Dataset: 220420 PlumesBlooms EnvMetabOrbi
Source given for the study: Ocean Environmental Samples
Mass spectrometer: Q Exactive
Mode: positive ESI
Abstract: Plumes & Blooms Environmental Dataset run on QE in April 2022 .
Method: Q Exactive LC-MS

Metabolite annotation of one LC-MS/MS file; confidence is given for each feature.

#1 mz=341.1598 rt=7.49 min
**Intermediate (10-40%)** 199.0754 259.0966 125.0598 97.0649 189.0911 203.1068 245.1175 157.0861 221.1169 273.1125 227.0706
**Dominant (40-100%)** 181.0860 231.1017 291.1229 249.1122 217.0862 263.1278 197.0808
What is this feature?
Likely formula C17H24O7 ([M+H]+, ion C17H25O7+).
Fragment ions: m/z 291.1229 C16H19O5+ (CH6O2 lost); m/z 273.1125 C16H17O4+ (CH8O3 lost); m/z 263.1278 C15H19O4+ (C2H6O3 lost); m/z 259.0966 C15H15O4+ (C2H10O3 lost); m/z 249.1122 C14H17O4+ (C3H8O3 lost); m/z 245.1175 C15H17O3+ (C2H8O4 lost); m/z 231.1017 C14H15O3+ (C3H10O4 lost); m/z 227.0706 C14H11O3+ (C3H14O4 lost); m/z 221.1169 C13H17O3+ (C4H8O4 lost); m/z 203.1068 C13H15O2+ (C4H10O5 lost); m/z 197.0808 C10H13O4+ (C7H12O3 lost); m/z 189.0911 C12H13O2+ (C5H12O5 lost); m/z 181.0860 C10H13O3+ (C7H12O4 lost); m/z 157.0861 C8H13O3+ (C9H12O4 lost); m/z 125.0598 C7H9O2+; m/z 97.0649 C6H9O+

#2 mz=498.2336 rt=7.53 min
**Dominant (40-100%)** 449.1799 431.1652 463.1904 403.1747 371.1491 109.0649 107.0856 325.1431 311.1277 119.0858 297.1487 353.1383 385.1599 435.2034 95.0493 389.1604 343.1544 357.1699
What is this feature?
Likely formula C24H32O10 ([M+NH4]+, ion C24H36NO10+).
Fragment ions: m/z 449.1799 C23H29O9+ (CH7NO lost); m/z 403.1747 C22H27O7+ (C2H9NO3 lost); m/z 389.1604 C21H25O7+ (C3H11NO3 lost); m/z 371.1491 C21H23O6+ (C3H13NO4 lost); m/z 357.1699 C21H25O5+ (C3H11NO5 lost); m/z 353.1383 C21H21O5+ (C3H15NO5 lost); m/z 119.0858 C9H11+; m/z 109.0649 C7H9O+; m/z 107.0856 C8H11+; m/z 95.0493 C6H7O+

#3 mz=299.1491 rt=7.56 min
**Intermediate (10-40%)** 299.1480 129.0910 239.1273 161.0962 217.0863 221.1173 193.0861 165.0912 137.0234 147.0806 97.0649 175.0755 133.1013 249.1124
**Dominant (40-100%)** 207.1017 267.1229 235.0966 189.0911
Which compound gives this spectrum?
Likely formula C15H22O6 ([M+H]+, ion C15H23O6+).
Fragment ions: m/z 299.1480 C15H23O6+ (precursor); m/z 267.1229 C14H19O5+ (CH4O lost); m/z 249.1124 C14H17O4+ (CH6O2 lost); m/z 239.1273 C13H19O4+ (C2H4O2 lost); m/z 235.0966 C13H15O4+ (C2H8O2 lost); m/z 221.1173 C13H17O3+ (C2H6O3 lost); m/z 217.0863 C13H13O3+ (C2H10O3 lost); m/z 207.1017 C12H15O3+ (C3H8O3 lost); m/z 193.0861 C11H13O3+ (C4H10O3 lost); m/z 189.0911 C12H13O2+ (C3H10O4 lost); m/z 165.0912 C10H13O2+ (C5H10O4 lost); m/z 161.0962 C11H13O+ (C4H10O5 lost); m/z 147.0806 C10H11O+ (C5H12O5 lost); m/z 137.0234 C7H5O3+ (C8H18O3 lost); m/z 133.1013 C10H13+ (C5H10O6 lost); m/z 129.0910 C7H13O2+ (C8H10O4 lost); m/z 97.0649 C6H9O+

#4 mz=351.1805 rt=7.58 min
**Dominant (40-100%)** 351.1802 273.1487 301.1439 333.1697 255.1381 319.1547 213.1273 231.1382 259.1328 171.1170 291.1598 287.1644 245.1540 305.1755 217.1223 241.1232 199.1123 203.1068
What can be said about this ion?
Composition C19H27O6+; not identified further.
Fragment ions: m/z 351.1802 C19H27O6+ (precursor); m/z 333.1697 C19H25O5+ (H2O lost); m/z 319.1547 C18H23O5+ (CH4O lost); m/z 305.1755 C18H25O4+ (CH2O2 lost); m/z 301.1439 C18H21O4+ (CH6O2 lost); m/z 291.1598 C17H23O4+ (C2H4O2 lost); m/z 287.1644 C18H23O3+ (CH2O2 + H2O lost); m/z 273.1487 C17H21O3+ (C2H6O3 lost); m/z 259.1328 C16H19O3+ (C3H8O3 lost); m/z 255.1381 C17H19O2+ (C2H8O4 lost); m/z 245.1540 C16H21O2+ (C3H6O4 lost); m/z 241.1232 C16H17O2+ (C3H10O4 lost); m/z 231.1382 C15H19O2+ (C4H8O4 lost); m/z 217.1223 C14H17O2+ (C5H10O4 lost); m/z 213.1273 C15H17O+ (C4H10O5 lost); m/z 203.1068 C13H15O2+ (C6H12O4 lost); m/z 199.1123 C14H15O+ (C5H12O5 lost); m/z 171.1170 C13H15+ (C6H12O6 lost)

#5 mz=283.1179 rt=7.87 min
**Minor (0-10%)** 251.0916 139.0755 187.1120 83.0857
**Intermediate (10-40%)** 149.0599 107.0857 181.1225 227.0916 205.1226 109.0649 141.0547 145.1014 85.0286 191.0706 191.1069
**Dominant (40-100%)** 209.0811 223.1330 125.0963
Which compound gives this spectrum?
Likely formula C14H18O6 ([M+H]+, ion C14H19O6+).
Fragment ions: m/z 251.0916 C13H15O5+ (CH4O lost); m/z 227.0916 C11H15O5+ (C3H4O lost); m/z 209.0811 C11H13O4+ (C3H6O2 lost); m/z 205.1226 C13H17O2+ (CH2O4 lost); m/z 191.1069 C12H15O2+ (C2H4O4 lost); m/z 191.0706 C11H11O3+ (C3H8O3 lost); m/z 187.1120 C13H15O+ (CH4O5 lost); m/z 181.1225 C11H17O2+ (C3H2O4 lost); m/z 149.0599 C9H9O2+ (C5H10O4 lost); m/z 145.1014 C11H13+ (C3H6O6 lost); m/z 141.0547 C7H9O3+ (C7H10O3 lost); m/z 139.0755 C8H11O2+ (C6H8O4 lost); m/z 125.0963 C8H13O+ (C6H6O5 lost); m/z 109.0649 C7H9O+ (C7H10O5 lost); m/z 107.0857 C8H11+ (C6H8O6 lost); m/z 85.0286 C4H5O2+ (C10H14O4 lost); m/z 83.0857 C6H11+

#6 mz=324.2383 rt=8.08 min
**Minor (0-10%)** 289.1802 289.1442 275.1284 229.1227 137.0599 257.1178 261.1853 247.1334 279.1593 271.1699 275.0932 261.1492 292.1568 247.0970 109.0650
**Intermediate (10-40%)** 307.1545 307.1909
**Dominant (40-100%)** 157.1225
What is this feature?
Likely formula C15H30O6 ([M+NH4]+, ion C15H34NO6+).
Fragment ions: m/z 157.1225 C9H17O2+ (C6H17NO4 lost); m/z 137.0599 C8H9O2+ (C7H25NO4 lost); m/z 109.0650 C7H9O+

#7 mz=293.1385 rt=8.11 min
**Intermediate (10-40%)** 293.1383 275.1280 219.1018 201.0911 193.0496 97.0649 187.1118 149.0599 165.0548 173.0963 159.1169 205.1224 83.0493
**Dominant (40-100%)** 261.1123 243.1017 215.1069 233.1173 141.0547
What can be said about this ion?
Composition C16H21O5+; not identified further.
Fragment ions: m/z 293.1383 C16H21O5+ (precursor); m/z 275.1280 C16H19O4+ (H2O lost); m/z 261.1123 C15H17O4+ (CH4O lost); m/z 243.1017 C15H15O3+ (CH6O2 lost); m/z 233.1173 C14H17O3+ (C2H4O2 lost); m/z 219.1018 C13H15O3+ (C3H6O2 lost); m/z 215.1069 C14H15O2+ (C2H6O3 lost); m/z 205.1224 C13H17O2+ (C3H4O3 lost); m/z 201.0911 C13H13O2+ (C3H8O3 lost); m/z 193.0496 C10H9O4+ (C6H12O lost); m/z 187.1118 C13H15O+ (C3H6O4 lost); m/z 173.0963 C12H13O+ (C4H8O4 lost); m/z 165.0548 C9H9O3+ (C7H12O2 lost); m/z 159.1169 C12H15+ (C4H6O5 lost); m/z 149.0599 C9H9O2+ (C7H12O3 lost); m/z 141.0547 C7H9O3+ (C9H12O2 lost); m/z 97.0649 C6H9O+ (C10H12O4 lost); m/z 83.0493 C5H7O+

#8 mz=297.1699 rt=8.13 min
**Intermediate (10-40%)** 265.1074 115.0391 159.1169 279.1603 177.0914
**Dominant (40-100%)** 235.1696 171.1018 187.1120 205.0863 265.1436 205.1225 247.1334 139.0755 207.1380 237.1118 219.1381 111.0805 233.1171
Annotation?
Composition C16H25O5+; not identified further.
Fragment ions: m/z 279.1603 C16H23O4+ (H2O lost); m/z 265.1436 C15H21O4+ (CH4O lost); m/z 247.1334 C15H19O3+ (CH6O2 lost); m/z 237.1118 C13H17O4+ (C3H8O lost); m/z 235.1696 C15H23O2+ (CH2O3 lost); m/z 233.1171 C14H17O3+ (C2H8O2 lost); m/z 219.1381 C14H19O2+ (C2H6O3 lost); m/z 207.1380 C13H19O2+ (C3H6O3 lost); m/z 205.1225 C13H17O2+ (C3H8O3 lost); m/z 187.1120 C13H15O+ (C3H10O4 lost); m/z 177.0914 C11H13O2+ (C5H12O3 lost); m/z 171.1018 C9H15O3+ (C7H10O2 lost); m/z 159.1169 C12H15+ (C4H10O5 lost); m/z 139.0755 C8H11O2+ (C8H14O3 lost); m/z 115.0391 C5H7O3+ (C11H18O2 lost); m/z 111.0805 C7H11O+ (C9H14O4 lost)

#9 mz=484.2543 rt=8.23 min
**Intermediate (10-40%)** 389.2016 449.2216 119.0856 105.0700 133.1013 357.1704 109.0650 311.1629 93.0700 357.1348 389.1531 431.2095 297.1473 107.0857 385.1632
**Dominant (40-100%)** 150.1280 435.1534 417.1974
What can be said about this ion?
Composition C24H38NO9+; not identified further.
Fragment ions: m/z 357.1704 C21H25O5+ (C3H13NO4 lost); m/z 150.1280 C10H16N+; m/z 133.1013 C10H13+; m/z 119.0856 C9H11+; m/z 109.0650 C7H9O+; m/z 107.0857 C8H11+; m/z 105.0700 C8H9+; m/z 93.0700 C7H9+

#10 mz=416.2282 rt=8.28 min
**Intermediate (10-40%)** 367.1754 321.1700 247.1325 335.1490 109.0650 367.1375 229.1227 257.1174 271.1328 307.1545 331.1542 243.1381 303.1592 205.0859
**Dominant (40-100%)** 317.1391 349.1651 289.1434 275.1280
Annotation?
Likely formula C20H30O8 ([M+NH4]+, ion C20H34NO8+).
Fragment ions: m/z 367.1754 C19H27O7+ (CH7NO lost); m/z 349.1651 C19H25O6+ (CH9NO2 lost); m/z 335.1490 C18H23O6+ (C2H11NO2 lost); m/z 331.1542 C19H23O5+ (CH11NO3 lost); m/z 321.1700 C18H25O5+ (C2H9NO3 lost); m/z 317.1391 C18H21O5+ (C2H13NO3 lost); m/z 307.1545 C17H23O5+ (C3H11NO3 lost); m/z 303.1592 C18H23O4+ (C2H11NO4 lost); m/z 289.1434 C17H21O4+ (C3H13NO4 lost); m/z 271.1328 C17H19O3+ (C3H15NO5 lost); m/z 205.0859 C12H13O3+; m/z 109.0650 C7H9O+

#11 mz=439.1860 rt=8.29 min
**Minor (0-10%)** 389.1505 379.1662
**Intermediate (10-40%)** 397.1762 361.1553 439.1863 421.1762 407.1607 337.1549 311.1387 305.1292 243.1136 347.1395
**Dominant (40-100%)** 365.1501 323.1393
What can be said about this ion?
Likely formula C24H26N2O6 ([M+H]+, ion C24H27N2O6+).
Fragment ions: m/z 439.1863 C24H27N2O6+ (precursor); m/z 421.1762 C24H25N2O5+ (H2O lost); m/z 407.1607 C23H23N2O5+ (CH4O lost); m/z 397.1762 C22H25N2O5+ (C2H2O lost); m/z 389.1505 C23H21N2O4+ (CH6O2 lost); m/z 379.1662 C22H23N2O4+ (C2H4O2 lost); m/z 365.1501 C21H21N2O4+ (C3H6O2 lost); m/z 361.1553 C22H21N2O3+ (C2H6O3 lost); m/z 347.1395 C21H19N2O3+ (C3H8O3 lost); m/z 337.1549 C20H21N2O3+ (C4H6O3 lost); m/z 323.1393 C19H19N2O3+ (C5H8O3 lost); m/z 311.1387 C18H19N2O3+ (C6H8O3 lost); m/z 305.1292 C19H17N2O2+ (C5H10O4 lost); m/z 243.1136 C14H15N2O2+ (C10H12O4 lost)

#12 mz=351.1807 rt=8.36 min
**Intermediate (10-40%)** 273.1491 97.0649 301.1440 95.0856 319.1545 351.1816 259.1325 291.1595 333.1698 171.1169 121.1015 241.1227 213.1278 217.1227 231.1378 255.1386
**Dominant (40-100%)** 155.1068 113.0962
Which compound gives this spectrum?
Composition C19H27O6+; not identified further.
Fragment ions: m/z 351.1816 C19H27O6+ (precursor); m/z 333.1698 C19H25O5+ (H2O lost); m/z 319.1545 C18H23O5+ (CH4O lost); m/z 301.1440 C18H21O4+ (CH6O2 lost); m/z 291.1595 C17H23O4+ (C2H4O2 lost); m/z 273.1491 C17H21O3+ (C2H6O3 lost); m/z 259.1325 C16H19O3+ (C3H8O3 lost); m/z 255.1386 C17H19O2+ (C2H8O4 lost); m/z 241.1227 C16H17O2+ (C3H10O4 lost); m/z 231.1378 C15H19O2+ (C4H8O4 lost); m/z 217.1227 C14H17O2+ (C5H10O4 lost); m/z 213.1278 C15H17O+ (C4H10O5 lost); m/z 171.1169 C13H15+ (C6H12O6 lost); m/z 155.1068 C9H15O2+ (C10H12O4 lost); m/z 121.1015 C9H13+; m/z 113.0962 C7H13O+; m/z 97.0649 C6H9O+; m/z 95.0856 C7H11+

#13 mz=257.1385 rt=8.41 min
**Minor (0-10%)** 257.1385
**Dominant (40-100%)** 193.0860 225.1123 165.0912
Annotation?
Likely formula C13H20O5 ([M+H]+, ion C13H21O5+).
Fragment ions: m/z 257.1385 C13H21O5+ (precursor); m/z 225.1123 C12H17O4+ (CH4O lost); m/z 193.0860 C11H13O3+ (C2H8O2 lost); m/z 165.0912 C10H13O2+ (C3H8O3 lost)

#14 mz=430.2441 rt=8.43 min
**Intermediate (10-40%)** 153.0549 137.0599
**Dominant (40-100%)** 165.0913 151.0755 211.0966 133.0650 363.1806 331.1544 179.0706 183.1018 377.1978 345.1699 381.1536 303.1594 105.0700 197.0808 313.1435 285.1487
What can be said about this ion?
Likely formula C21H32O8 ([M+NH4]+, ion C21H36NO8+).
Fragment ions: m/z 363.1806 C20H27O6+ (CH9NO2 lost); m/z 345.1699 C20H25O5+ (CH11NO3 lost); m/z 331.1544 C19H23O5+ (C2H13NO3 lost); m/z 313.1435 C19H21O4+ (C2H15NO4 lost); m/z 303.1594 C18H23O4+ (C3H13NO4 lost); m/z 285.1487 C18H21O3+ (C3H15NO5 lost); m/z 211.0966 C11H15O4+; m/z 197.0808 C10H13O4+; m/z 183.1018 C10H15O3+; m/z 179.0706 C10H11O3+; m/z 165.0913 C10H13O2+; m/z 153.0549 C8H9O3+; m/z 151.0755 C9H11O2+; m/z 137.0599 C8H9O2+; m/z 133.0650 C9H9O+; m/z 105.0700 C8H9+

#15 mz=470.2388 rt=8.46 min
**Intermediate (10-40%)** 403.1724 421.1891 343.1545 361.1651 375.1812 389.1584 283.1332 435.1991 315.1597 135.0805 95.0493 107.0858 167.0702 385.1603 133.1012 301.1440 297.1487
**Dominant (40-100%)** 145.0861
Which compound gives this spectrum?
Likely formula C23H32O9 ([M+NH4]+, ion C23H36NO9+).
Fragment ions: m/z 375.1812 C21H27O6+ (C2H9NO3 lost); m/z 361.1651 C20H25O6+ (C3H11NO3 lost); m/z 343.1545 C20H23O5+ (C3H13NO4 lost); m/z 167.0702 C9H11O3+; m/z 145.0861 C7H13O3+; m/z 135.0805 C9H11O+; m/z 133.1012 C10H13+; m/z 107.0858 C8H11+; m/z 95.0493 C6H7O+

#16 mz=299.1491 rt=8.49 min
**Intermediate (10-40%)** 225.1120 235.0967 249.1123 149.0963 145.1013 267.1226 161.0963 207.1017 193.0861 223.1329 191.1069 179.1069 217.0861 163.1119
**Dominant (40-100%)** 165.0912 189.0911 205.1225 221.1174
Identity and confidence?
Composition C15H23O6+; not identified further.
Fragment ions: m/z 267.1226 C14H19O5+ (CH4O lost); m/z 249.1123 C14H17O4+ (CH6O2 lost); m/z 235.0967 C13H15O4+ (C2H8O2 lost); m/z 225.1120 C12H17O4+ (C3H6O2 lost); m/z 223.1329 C13H19O3+ (C2H4O3 lost); m/z 221.1174 C13H17O3+ (C2H6O3 lost); m/z 217.0861 C13H13O3+ (C2H10O3 lost); m/z 207.1017 C12H15O3+ (C3H8O3 lost); m/z 205.1225 C13H17O2+ (C2H6O4 lost); m/z 193.0861 C11H13O3+ (C4H10O3 lost); m/z 191.1069 C12H15O2+ (C3H8O4 lost); m/z 189.0911 C12H13O2+ (C3H10O4 lost); m/z 179.1069 C11H15O2+ (C4H8O4 lost); m/z 165.0912 C10H13O2+ (C5H10O4 lost); m/z 163.1119 C11H15O+ (C4H8O5 lost); m/z 161.0963 C11H13O+ (C4H10O5 lost); m/z 149.0963 C10H13O+ (C5H10O5 lost); m/z 145.1013 C11H13+ (C4H10O6 lost)

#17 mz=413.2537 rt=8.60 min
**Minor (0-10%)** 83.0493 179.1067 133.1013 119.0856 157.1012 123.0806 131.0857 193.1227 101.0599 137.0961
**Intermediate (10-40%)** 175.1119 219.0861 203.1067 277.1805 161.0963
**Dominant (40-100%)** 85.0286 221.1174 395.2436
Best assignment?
Best ion formula, uncertain: C22H37O7+.
Fragment ions: m/z 395.2436 C22H35O6+ (H2O lost); m/z 277.1805 C17H25O3+ (C5H12O4 lost); m/z 221.1174 C13H17O3+ (C9H20O4 lost); m/z 219.0861 C9H15O6+ (C13H22O lost); m/z 203.1067 C13H15O2+; m/z 193.1227 C12H17O2+; m/z 179.1067 C11H15O2+; m/z 175.1119 C12H15O+; m/z 161.0963 C11H13O+; m/z 157.1012 C12H13+; m/z 137.0961 C9H13O+; m/z 133.1013 C10H13+; m/z 131.0857 C10H11+; m/z 123.0806 C8H11O+; m/z 119.0856 C9H11+; m/z 101.0599 C5H9O2+; m/z 85.0286 C4H5O2+; m/z 83.0493 C5H7O+

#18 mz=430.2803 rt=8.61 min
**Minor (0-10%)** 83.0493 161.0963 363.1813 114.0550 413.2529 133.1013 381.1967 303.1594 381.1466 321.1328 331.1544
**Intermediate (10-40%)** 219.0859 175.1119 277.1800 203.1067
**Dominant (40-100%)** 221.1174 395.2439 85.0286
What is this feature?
Composition C22H40NO7+; not identified further.
Fragment ions: m/z 413.2529 C22H37O7+ (NH3 lost); m/z 395.2439 C22H35O6+ (H2O + NH3 lost); m/z 221.1174 C13H17O3+; m/z 219.0859 C9H15O6+; m/z 203.1067 C13H15O2+; m/z 175.1119 C12H15O+; m/z 161.0963 C11H13O+; m/z 133.1013 C10H13+; m/z 85.0286 C4H5O2+; m/z 83.0493 C5H7O+

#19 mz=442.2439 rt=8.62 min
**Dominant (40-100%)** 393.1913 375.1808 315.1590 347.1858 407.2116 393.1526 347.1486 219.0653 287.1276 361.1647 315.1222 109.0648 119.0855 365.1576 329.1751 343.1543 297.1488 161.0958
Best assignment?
Likely formula C22H32O8 ([M+NH4]+, ion C22H36NO8+).
Fragment ions: m/z 393.1913 C21H29O7+ (CH7NO lost); m/z 375.1808 C21H27O6+ (CH9NO2 lost); m/z 361.1647 C20H25O6+ (C2H11NO2 lost); m/z 347.1858 C20H27O5+ (C2H9NO3 lost); m/z 347.1486 C19H23O6+ (C3H13NO2 lost); m/z 343.1543 C20H23O5+ (C2H13NO3 lost); m/z 329.1751 C20H25O4+ (C2H11NO4 lost); m/z 315.1590 C19H23O4+ (C3H13NO4 lost); m/z 297.1488 C19H21O3+ (C3H15NO5 lost); m/z 219.0653 C12H11O4+; m/z 161.0958 C11H13O+; m/z 119.0855 C9H11+; m/z 109.0648 C7H9O+

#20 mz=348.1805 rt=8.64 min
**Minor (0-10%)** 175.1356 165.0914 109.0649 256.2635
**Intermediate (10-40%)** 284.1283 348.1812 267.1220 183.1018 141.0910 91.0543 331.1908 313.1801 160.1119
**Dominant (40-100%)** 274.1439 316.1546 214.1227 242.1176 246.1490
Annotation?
Likely formula C19H25NO5 ([M+H]+, ion C19H26NO5+).
Fragment ions: m/z 348.1812 C19H26NO5+ (precursor); m/z 316.1546 C18H22NO4+ (CH4O lost); m/z 284.1283 C17H18NO3+ (C2H8O2 lost); m/z 274.1439 C16H20NO3+ (C3H6O2 lost); m/z 267.1220 C14H19O5+ (C5H7N lost); m/z 246.1490 C15H20NO2+ (C4H6O3 lost); m/z 242.1176 C15H16NO2+ (C4H10O3 lost); m/z 214.1227 C14H16NO+ (C5H10O4 lost); m/z 183.1018 C10H15O3+ (C9H11NO2 lost); m/z 165.0914 C10H13O2+ (C9H13NO3 lost); m/z 160.1119 C11H14N+ (C8H12O5 lost); m/z 141.0910 C8H13O2+; m/z 109.0649 C7H9O+; m/z 91.0543 C7H7+

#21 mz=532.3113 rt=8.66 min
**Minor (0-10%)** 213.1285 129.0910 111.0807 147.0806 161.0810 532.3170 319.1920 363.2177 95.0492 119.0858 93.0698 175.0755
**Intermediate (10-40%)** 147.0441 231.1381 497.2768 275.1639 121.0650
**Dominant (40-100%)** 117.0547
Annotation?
Likely formula C26H42O10 ([M+NH4]+, ion C26H46NO10+).
Fragment ions: m/z 532.3170 C26H46NO10+ (precursor); m/z 275.1639 C17H23O3+; m/z 231.1381 C15H19O2+; m/z 213.1285 C15H17O+; m/z 175.0755 C11H11O2+; m/z 161.0810 C7H13O4+; m/z 147.0806 C10H11O+; m/z 147.0441 C9H7O2+; m/z 129.0910 C7H13O2+; m/z 121.0650 C8H9O+; m/z 119.0858 C9H11+; m/z 117.0547 C5H9O3+; m/z 111.0807 C7H11O+; m/z 95.0492 C6H7O+; m/z 93.0698 C7H9+

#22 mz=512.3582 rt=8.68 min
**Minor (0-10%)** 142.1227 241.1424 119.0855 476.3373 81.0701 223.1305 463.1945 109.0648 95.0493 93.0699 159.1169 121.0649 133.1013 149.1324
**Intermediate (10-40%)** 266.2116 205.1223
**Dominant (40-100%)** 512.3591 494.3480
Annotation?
Likely formula C28H49NO7 ([M+H]+, ion C28H50NO7+).
Fragment ions: m/z 512.3591 C28H50NO7+ (precursor); m/z 494.3480 C28H48NO6+ (H2O lost); m/z 476.3373 C28H46NO5+ (2 H2O lost); m/z 266.2116 C16H28NO2+; m/z 205.1223 C13H17O2+; m/z 159.1169 C12H15+; m/z 149.1324 C11H17+; m/z 142.1227 C8H16NO+; m/z 133.1013 C10H13+; m/z 121.0649 C8H9O+; m/z 119.0855 C9H11+; m/z 109.0648 C7H9O+; m/z 95.0493 C6H7O+; m/z 93.0699 C7H9+; m/z 81.0701 C6H9+

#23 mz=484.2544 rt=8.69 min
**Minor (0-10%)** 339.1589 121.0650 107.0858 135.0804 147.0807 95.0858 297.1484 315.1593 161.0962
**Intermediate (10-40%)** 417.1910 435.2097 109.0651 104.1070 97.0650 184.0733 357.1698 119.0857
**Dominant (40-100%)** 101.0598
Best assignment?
Likely formula C24H34O9 ([M+NH4]+, ion C24H38NO9+).
Fragment ions: m/z 417.1910 C23H29O7+ (CH9NO2 lost); m/z 357.1698 C21H25O5+ (C3H13NO4 lost); m/z 339.1589 C21H23O4+ (C3H15NO5 lost); m/z 184.0733 C9H12O4+•; m/z 161.0962 C11H13O+; m/z 147.0807 C10H11O+; m/z 135.0804 C9H11O+; m/z 121.0650 C8H9O+; m/z 119.0857 C9H11+; m/z 109.0651 C7H9O+; m/z 107.0858 C8H11+; m/z 101.0598 C5H9O2+; m/z 97.0650 C6H9O+; m/z 95.0858 C7H11+

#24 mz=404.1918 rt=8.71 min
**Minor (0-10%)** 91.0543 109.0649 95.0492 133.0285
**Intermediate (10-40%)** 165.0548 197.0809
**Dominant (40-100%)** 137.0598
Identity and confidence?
Best ion formula, uncertain: C18H30NO9+.
Fragment ions: m/z 197.0809 C10H13O4+; m/z 165.0548 C9H9O3+; m/z 137.0598 C8H9O2+; m/z 133.0285 C8H5O2+; m/z 109.0649 C7H9O+; m/z 95.0492 C6H7O+; m/z 91.0543 C7H7+

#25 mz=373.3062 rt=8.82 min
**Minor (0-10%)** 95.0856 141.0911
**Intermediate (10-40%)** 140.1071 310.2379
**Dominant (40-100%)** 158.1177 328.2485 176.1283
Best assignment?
Best ion formula, uncertain: C20H41N2O4+.
Fragment ions: m/z 328.2485 C18H34NO4+ (C2H7N lost); m/z 310.2379 C18H32NO3+ (C2H9NO lost); m/z 176.1283 C8H18NO3+ (C12H23NO lost); m/z 158.1177 C8H16NO2+; m/z 141.0911 C8H13O2+; m/z 140.1071 C8H14NO+; m/z 95.0856 C7H11+

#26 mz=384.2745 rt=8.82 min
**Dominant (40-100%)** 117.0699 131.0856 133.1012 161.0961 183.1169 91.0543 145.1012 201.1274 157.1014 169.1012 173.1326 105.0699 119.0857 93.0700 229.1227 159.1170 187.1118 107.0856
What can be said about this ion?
Likely formula C21H34O5 ([M+NH4]+, ion C21H38NO5+).
Fragment ions: m/z 201.1274 C14H17O+ (C7H21NO4 lost); m/z 187.1118 C13H15O+ (C8H23NO4 lost); m/z 183.1169 C14H15+; m/z 173.1326 C13H17+; m/z 169.1012 C13H13+; m/z 161.0961 C11H13O+; m/z 159.1170 C12H15+; m/z 157.1014 C12H13+; m/z 145.1012 C11H13+; m/z 133.1012 C10H13+; m/z 131.0856 C10H11+; m/z 119.0857 C9H11+; m/z 117.0699 C9H9+; m/z 107.0856 C8H11+; m/z 105.0699 C8H9+; m/z 93.0700 C7H9+; m/z 91.0543 C7H7+

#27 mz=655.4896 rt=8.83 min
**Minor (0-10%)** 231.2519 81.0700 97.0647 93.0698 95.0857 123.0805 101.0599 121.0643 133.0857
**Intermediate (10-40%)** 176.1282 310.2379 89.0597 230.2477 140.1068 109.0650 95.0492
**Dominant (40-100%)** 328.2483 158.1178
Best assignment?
Composition C36H67N2O8+; not identified further.
Fragment ions: m/z 328.2483 C18H34NO4+; m/z 310.2379 C18H32NO3+; m/z 230.2477 C14H32NO+; m/z 176.1282 C8H18NO3+; m/z 158.1178 C8H16NO2+; m/z 140.1068 C8H14NO+; m/z 123.0805 C8H11O+; m/z 121.0643 C8H9O+; m/z 109.0650 C7H9O+; m/z 101.0599 C5H9O2+; m/z 97.0647 C6H9O+; m/z 95.0857 C7H11+; m/z 95.0492 C6H7O+; m/z 93.0698 C7H9+; m/z 81.0700 C6H9+

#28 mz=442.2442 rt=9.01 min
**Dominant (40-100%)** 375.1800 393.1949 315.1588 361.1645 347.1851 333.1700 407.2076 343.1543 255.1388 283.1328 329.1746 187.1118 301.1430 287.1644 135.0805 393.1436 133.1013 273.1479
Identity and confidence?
Likely formula C22H32O8 ([M+NH4]+, ion C22H36NO8+).
Fragment ions: m/z 407.2076 C22H31O7+ (H2O + NH3 lost); m/z 375.1800 C21H27O6+ (CH9NO2 lost); m/z 361.1645 C20H25O6+ (C2H11NO2 lost); m/z 347.1851 C20H27O5+ (C2H9NO3 lost); m/z 343.1543 C20H23O5+ (C2H13NO3 lost); m/z 333.1700 C19H25O5+ (C3H11NO3 lost); m/z 329.1746 C20H25O4+ (C2H11NO4 lost); m/z 315.1588 C19H23O4+ (C3H13NO4 lost); m/z 187.1118 C13H15O+; m/z 135.0805 C9H11O+; m/z 133.1013 C10H13+

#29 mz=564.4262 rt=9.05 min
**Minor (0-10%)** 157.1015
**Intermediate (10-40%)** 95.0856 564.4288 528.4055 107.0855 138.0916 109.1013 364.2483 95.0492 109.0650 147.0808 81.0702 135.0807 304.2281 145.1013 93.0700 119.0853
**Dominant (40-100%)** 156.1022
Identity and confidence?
Best ion formula, uncertain: C33H58NO6+.
Fragment ions: m/z 564.4288 C33H58NO6+ (precursor); m/z 528.4055 C33H54NO4+ (2 H2O lost); m/z 364.2483 C21H34NO4+; m/z 304.2281 C19H30NO2+; m/z 157.1015 C12H13+; m/z 156.1022 C8H14NO2+; m/z 147.0808 C10H11O+; m/z 145.1013 C11H13+; m/z 138.0916 C8H12NO+; m/z 135.0807 C9H11O+; m/z 119.0853 C9H11+; m/z 109.1013 C8H13+; m/z 109.0650 C7H9O+; m/z 107.0855 C8H11+; m/z 95.0856 C7H11+; m/z 95.0492 C6H7O+; m/z 93.0700 C7H9+; m/z 81.0702 C6H9+
